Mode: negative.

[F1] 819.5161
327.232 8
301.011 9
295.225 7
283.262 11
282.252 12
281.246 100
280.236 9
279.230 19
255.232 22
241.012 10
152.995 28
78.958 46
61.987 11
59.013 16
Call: [M-H]- of PG 40:7, C46H77O10P (rule-based lipid annotation).
Annotated peaks: 327.232 C22H31O2- | 295.225 C18H31O3- | 283.262 C18H35O2- | 281.246 C18H33O2- | 279.230 C18H31O2- | 255.232 C16H31O2- | 78.958 O3P- | 59.013 C2H3O2-

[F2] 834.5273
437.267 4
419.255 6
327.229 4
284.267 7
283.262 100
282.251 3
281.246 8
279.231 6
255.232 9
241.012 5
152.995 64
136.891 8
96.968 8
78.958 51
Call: Ion C46H77NO10P-, likely [M-H]- of C46H78NO10P; structure open. Class: Glycerophospholipids. Confidence 0.96.
Annotated peaks: 283.262 C18H35O2- | 281.246 C18H33O2- | 279.231 C18H31O2- | 255.232 C16H31O2- | 96.968 H2O4P- | 78.958 O3P-

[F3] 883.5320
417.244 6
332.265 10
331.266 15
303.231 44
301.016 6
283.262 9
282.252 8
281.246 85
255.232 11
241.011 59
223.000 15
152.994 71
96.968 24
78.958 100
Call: Fragments are those of a phosphatidylinositol. Mass fits PI 18:1_20:4, C47H81O13P, as [M-H]-.
Annotated peaks: 303.231 C20H31O2- | 301.016 C4H14O13P- | 283.262 C18H35O2- | 281.246 C18H33O2- | 255.232 C16H31O2- | 241.011 C6H10O8P- | 223.000 C6H8O7P- | 96.968 H2O4P- | 78.958 O3P-

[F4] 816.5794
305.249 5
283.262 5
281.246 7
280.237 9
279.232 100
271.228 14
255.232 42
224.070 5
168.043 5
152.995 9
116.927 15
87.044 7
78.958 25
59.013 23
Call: Ion formula C44H83NO10P-; adduct and structure open. Class: Glycerophospholipids. Confidence 0.98.
Annotated peaks: 283.262 C18H35O2- | 281.246 C18H33O2- | 279.232 C18H31O2- | 271.228 C19H29N-• | 255.232 C16H31O2- | 224.070 C14H10NO2- | 168.043 C4H11NO4P- | 87.044 C4H7O2- | 78.958 O3P- | 59.013 C2H3O2-

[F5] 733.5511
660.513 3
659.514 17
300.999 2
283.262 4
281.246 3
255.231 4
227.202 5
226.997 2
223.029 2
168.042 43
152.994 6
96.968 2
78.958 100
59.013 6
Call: [M+CH3COO]- of SM 32:1;O2, C37H75N2O6P. Confidence 0.95.
Annotated peaks: 255.231 C16H31O2- | 168.042 C4H11NO4P- | 78.958 O3P- | 59.013 C2H3O2-

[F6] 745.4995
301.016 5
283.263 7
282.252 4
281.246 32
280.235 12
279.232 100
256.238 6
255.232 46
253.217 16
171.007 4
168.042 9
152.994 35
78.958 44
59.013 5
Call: PG 34:2, C40H75O10P, [M-H]-; phosphatidylglycerol (or its isomer BMP) by its class-specific fragments.
Annotated peaks: 283.263 C18H35O2- | 281.246 C18H33O2- | 279.232 C18H31O2- | 255.232 C16H31O2- | 78.958 O3P- | 59.013 C2H3O2-

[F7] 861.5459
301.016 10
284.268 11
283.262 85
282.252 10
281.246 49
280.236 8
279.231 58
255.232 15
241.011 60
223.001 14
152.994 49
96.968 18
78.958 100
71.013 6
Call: phosphatidylinositol; PI 36:2; C45H83O13P; [M-H]-. Only the total of carbons and double bonds is known.
Annotated peaks: 301.016 C4H14O13P- | 283.262 C18H35O2- | 281.246 C18H33O2- | 279.231 C18H31O2- | 255.232 C16H31O2- | 241.011 C6H10O8P- | 96.968 H2O4P- | 78.958 O3P- | 71.013 C3H3O2-

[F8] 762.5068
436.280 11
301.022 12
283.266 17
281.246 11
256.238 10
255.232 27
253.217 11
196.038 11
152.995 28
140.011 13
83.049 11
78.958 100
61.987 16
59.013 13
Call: Ion formula C43H73NO8P-; adduct and structure open. Class: Glycerophospholipids. Confidence 0.99.
Annotated peaks: 436.280 C21H43NO6P- | 281.246 C18H33O2- | 255.232 C16H31O2- | 140.011 C2H7NO4P- | 78.958 O3P- | 59.013 C2H3O2-

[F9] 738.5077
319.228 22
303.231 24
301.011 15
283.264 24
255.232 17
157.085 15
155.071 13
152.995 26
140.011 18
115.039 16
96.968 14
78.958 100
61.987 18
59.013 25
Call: phosphatidylethanolamine; PE 36:4; C41H74NO8P; [M-H]-. Sum composition; the individual chains are not resolved.
Annotated peaks: 319.228 C23H29N-• | 303.231 C20H31O2- | 283.264 C18H35O2- | 255.232 C16H31O2- | 157.085 C8H13O3- | 140.011 C2H7NO4P- | 115.039 C5H7O3- | 96.968 H2O4P- | 78.958 O3P- | 59.013 C2H3O2-

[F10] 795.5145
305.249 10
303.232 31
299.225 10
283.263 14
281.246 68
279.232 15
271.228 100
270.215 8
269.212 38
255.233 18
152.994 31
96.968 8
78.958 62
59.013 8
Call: PG 38:5, C44H77O10P, [M-H]-; phosphatidylglycerol (or its isomer BMP) by its class-specific fragments.
Annotated peaks: 303.232 C20H31O2- | 283.263 C18H35O2- | 281.246 C18H33O2- | 279.232 C18H31O2- | 96.968 H2O4P- | 78.958 O3P- | 59.013 C2H3O2-

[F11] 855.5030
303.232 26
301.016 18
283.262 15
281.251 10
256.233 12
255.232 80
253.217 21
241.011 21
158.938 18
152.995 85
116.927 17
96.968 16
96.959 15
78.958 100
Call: Lipid: PI 16:1_20:4 (C45H77O13P, [M-H]-).
Annotated peaks: 303.232 C20H31O2- | 301.016 C4H14O13P- | 283.262 C18H35O2- | 255.232 C16H31O2- | 241.011 C6H10O8P- | 96.968 H2O4P- | 78.958 O3P-

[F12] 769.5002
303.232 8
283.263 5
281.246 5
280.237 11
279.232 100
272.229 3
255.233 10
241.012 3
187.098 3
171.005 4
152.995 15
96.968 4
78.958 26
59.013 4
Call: phosphatidylglycerol (or its isomer BMP); PG 18:2_18:2; C42H75O10P; [M-H]-. Double-bond positions are not determined.
Annotated peaks: 303.232 C20H31O2- | 283.263 C18H35O2- | 281.246 C18H33O2- | 171.005 C3H8O6P- | 78.958 O3P-

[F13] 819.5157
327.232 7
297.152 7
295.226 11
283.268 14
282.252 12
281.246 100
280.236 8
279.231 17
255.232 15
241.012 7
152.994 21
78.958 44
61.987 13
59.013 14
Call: Lipid: PG 18:1_22:6 (C46H77O10P, [M-H]-).
Annotated peaks: 327.232 C22H31O2- | 295.226 C18H31O3- | 281.246 C18H33O2- | 279.231 C18H31O2- | 255.232 C16H31O2- | 78.958 O3P- | 59.013 C2H3O2-

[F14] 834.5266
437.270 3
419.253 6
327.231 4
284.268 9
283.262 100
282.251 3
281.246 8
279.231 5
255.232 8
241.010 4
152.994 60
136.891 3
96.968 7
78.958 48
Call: Ion C46H77NO10P-, likely [M-H]- of C46H78NO10P; structure open. Class: Glycerophospholipids. Confidence 0.96.
Annotated peaks: 419.253 C21H40O6P- | 283.262 C18H35O2- | 281.246 C18H33O2- | 279.231 C18H31O2- | 255.232 C16H31O2- | 241.010 C6H10O8P- | 96.968 H2O4P- | 78.958 O3P-

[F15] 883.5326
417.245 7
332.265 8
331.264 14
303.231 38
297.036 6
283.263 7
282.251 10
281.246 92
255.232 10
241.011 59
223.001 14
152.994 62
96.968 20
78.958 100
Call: Head-group and chain ions give phosphatidylinositol: PI 18:1_20:4, C47H81O13P, [M-H]-.
Annotated peaks: 417.245 C21H37O8- | 303.231 C20H31O2- | 297.036 C9H14O9P- | 283.263 C18H35O2- | 281.246 C18H33O2- | 255.232 C16H31O2- | 241.011 C6H10O8P- | 78.958 O3P-

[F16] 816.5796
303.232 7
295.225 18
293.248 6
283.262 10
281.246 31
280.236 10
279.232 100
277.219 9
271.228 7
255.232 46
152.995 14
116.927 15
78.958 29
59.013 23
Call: Ion formula C44H83NO10P-; adduct and structure open. Class: Glycerophospholipids. Confidence 0.98.
Annotated peaks: 303.232 C20H31O2- | 295.225 C18H31O3- | 283.262 C18H35O2- | 281.246 C18H33O2- | 279.232 C18H31O2- | 255.232 C16H31O2- | 78.958 O3P- | 59.013 C2H3O2-

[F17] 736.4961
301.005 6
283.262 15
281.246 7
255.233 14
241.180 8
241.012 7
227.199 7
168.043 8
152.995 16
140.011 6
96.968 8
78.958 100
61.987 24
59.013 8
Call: Ion formula C41H71NO8P-; adduct and structure open. Class: Glycerophospholipids. Confidence 0.95.
Annotated peaks: 283.262 C18H35O2- | 281.246 C18H33O2- | 227.199 C14H27O2- | 168.043 C4H11NO4P- | 140.011 C2H7NO4P- | 96.968 H2O4P- | 78.958 O3P- | 59.013 C2H3O2-

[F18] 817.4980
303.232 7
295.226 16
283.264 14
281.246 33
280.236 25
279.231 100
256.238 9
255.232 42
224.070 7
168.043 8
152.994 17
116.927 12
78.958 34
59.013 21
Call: Tentative composition C46H74O10P-.
Annotated peaks: 303.232 C20H31O2- | 295.226 C18H31O3- | 281.246 C18H33O2- | 279.231 C18H31O2- | 255.232 C16H31O2- | 78.958 O3P- | 59.013 C2H3O2-

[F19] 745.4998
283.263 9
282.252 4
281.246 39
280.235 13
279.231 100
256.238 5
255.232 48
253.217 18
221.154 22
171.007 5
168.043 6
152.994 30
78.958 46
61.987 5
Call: Level 3: PG 34:2 | C40H75O10P | [M-H]-. Only the total of carbons and double bonds is known.
Annotated peaks: 283.263 C18H35O2- | 281.246 C18H33O2- | 279.231 C18H31O2- | 255.232 C16H31O2- | 221.154 C14H21O2- | 78.958 O3P-

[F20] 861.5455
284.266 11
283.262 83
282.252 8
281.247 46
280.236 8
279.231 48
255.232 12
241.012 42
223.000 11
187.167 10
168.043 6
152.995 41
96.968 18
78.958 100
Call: Level 3: PI 36:2 | C45H83O13P | [M-H]-. Only the total of carbons and double bonds is known.
Annotated peaks: 283.262 C18H35O2- | 281.247 C18H33O2- | 279.231 C18H31O2- | 255.232 C16H31O2- | 223.000 C6H8O7P- | 96.968 H2O4P- | 78.958 O3P-

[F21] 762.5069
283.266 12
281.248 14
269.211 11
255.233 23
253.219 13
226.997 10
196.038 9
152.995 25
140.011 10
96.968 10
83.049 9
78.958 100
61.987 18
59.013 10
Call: Ion formula C43H73NO8P-; adduct and structure open. Class: Glycerophospholipids. Confidence 0.99.
Annotated peaks: 269.211 C16H29O3- | 140.011 C2H7NO4P- | 96.968 H2O4P- | 83.049 C5H7O- | 78.958 O3P- | 59.013 C2H3O2-

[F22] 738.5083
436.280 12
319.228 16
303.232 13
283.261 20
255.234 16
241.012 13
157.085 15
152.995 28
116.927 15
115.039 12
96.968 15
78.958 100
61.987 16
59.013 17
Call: Ion formula C41H73NO8P-; adduct and structure open. Class: Glycerophospholipids. Confidence 0.91.
Annotated peaks: 436.280 C21H43NO6P- | 319.228 C23H29N-• | 303.232 C20H31O2- | 283.261 C18H35O2- | 157.085 C8H13O3- | 115.039 C5H7O3- | 96.968 H2O4P- | 78.958 O3P- | 59.013 C2H3O2-

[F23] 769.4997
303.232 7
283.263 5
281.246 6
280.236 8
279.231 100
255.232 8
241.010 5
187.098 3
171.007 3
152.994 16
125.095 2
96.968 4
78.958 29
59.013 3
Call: Head-group and chain ions give phosphatidylglycerol (or its isomer BMP): PG 18:2_18:2, C42H75O10P, [M-H]-.
Annotated peaks: 303.232 C20H31O2- | 283.263 C18H35O2- | 281.246 C18H33O2- | 279.231 C18H31O2- | 255.232 C16H31O2- | 241.010 C6H10O8P- | 96.968 H2O4P- | 78.958 O3P-

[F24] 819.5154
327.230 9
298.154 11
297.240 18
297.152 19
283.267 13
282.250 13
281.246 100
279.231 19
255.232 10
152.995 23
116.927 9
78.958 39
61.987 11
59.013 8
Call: phosphatidylglycerol (or its isomer BMP); PG 18:1_22:6; C46H77O10P; [M-H]-. Chain lengths come from the fragments; sn-positions and double-bond positions are open.
Annotated peaks: 327.230 C22H31O2- | 281.246 C18H33O2- | 279.231 C18H31O2- | 255.232 C16H31O2- | 78.958 O3P- | 59.013 C2H3O2-

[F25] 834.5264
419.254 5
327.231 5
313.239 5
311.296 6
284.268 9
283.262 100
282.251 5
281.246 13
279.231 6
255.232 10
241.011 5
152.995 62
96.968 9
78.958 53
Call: Ion C46H77NO10P-, likely [M-H]- of C46H78NO10P; structure open. Class: Glycerophospholipids. Confidence 0.95.
Annotated peaks: 419.254 C21H40O6P- | 327.231 C22H31O2- | 283.262 C18H35O2- | 281.246 C18H33O2- | 279.231 C18H31O2- | 255.232 C16H31O2- | 241.011 C6H10O8P- | 96.968 H2O4P- | 78.958 O3P-

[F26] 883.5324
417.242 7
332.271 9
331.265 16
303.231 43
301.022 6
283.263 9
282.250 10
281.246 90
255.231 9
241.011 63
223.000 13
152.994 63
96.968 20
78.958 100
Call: Lipid: PI 18:1_20:4 (C47H81O13P, [M-H]-).
Annotated peaks: 417.242 C28H33O3- | 303.231 C20H31O2- | 283.263 C18H35O2- | 281.246 C18H33O2- | 255.231 C16H31O2- | 241.011 C6H10O8P- | 223.000 C6H8O7P- | 96.968 H2O4P- | 78.958 O3P-

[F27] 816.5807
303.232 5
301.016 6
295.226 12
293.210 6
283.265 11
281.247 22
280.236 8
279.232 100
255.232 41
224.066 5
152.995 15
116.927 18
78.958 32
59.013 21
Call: Ion formula C44H83NO10P-; adduct and structure open. Class: Glycerophospholipids. Confidence 0.98.
Annotated peaks: 303.232 C20H31O2- | 295.226 C18H31O3- | 293.210 C18H29O3- | 281.247 C18H33O2- | 279.232 C18H31O2- | 255.232 C16H31O2- | 78.958 O3P- | 59.013 C2H3O2-

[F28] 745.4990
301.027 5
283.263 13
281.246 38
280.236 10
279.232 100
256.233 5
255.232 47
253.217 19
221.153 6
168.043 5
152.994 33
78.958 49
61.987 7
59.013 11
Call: Lipid: PG 34:2 (C40H75O10P, [M-H]-). Sum composition; the individual chains are not resolved.
Annotated peaks: 283.263 C18H35O2- | 281.246 C18H33O2- | 279.232 C18H31O2- | 255.232 C16H31O2- | 221.153 C14H21O2- | 78.958 O3P- | 59.013 C2H3O2-

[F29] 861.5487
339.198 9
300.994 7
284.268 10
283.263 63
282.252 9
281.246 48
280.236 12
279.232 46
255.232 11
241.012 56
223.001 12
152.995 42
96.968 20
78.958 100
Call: Lipid: PI 36:2 (C45H83O13P, [M-H]-). Sum composition; the individual chains are not resolved.
Annotated peaks: 300.994 C7H10O11P- | 283.263 C18H35O2- | 281.246 C18H33O2- | 279.232 C18H31O2- | 255.232 C16H31O2- | 96.968 H2O4P- | 78.958 O3P-

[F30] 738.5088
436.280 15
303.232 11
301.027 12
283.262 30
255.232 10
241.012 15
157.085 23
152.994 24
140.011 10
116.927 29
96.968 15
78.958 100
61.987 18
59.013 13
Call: Ion formula C41H73NO8P-; adduct and structure open. Class: Glycerophospholipids. Confidence 0.91.
Annotated peaks: 436.280 C21H43NO6P- | 303.232 C20H31O2- | 283.262 C18H35O2- | 255.232 C16H31O2- | 140.011 C2H7NO4P- | 96.968 H2O4P- | 78.958 O3P- | 59.013 C2H3O2-

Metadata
Organism listed for the study: Rattus norvegicus
Acquired on: Thermo Q Exactive HF-X Orbitrap
Preparation in this study: Cells washed with PBS, quenched in methanol, extracted with methanol:water 4:1 by freeze-thaw, reconstituted in methanol:water 7:3. HSS T3 reversed-phase UPLC, Q Exactive HF-X, positive and negative ESI, full scan m/z 75-1000 with data-dependent MS2.
Method: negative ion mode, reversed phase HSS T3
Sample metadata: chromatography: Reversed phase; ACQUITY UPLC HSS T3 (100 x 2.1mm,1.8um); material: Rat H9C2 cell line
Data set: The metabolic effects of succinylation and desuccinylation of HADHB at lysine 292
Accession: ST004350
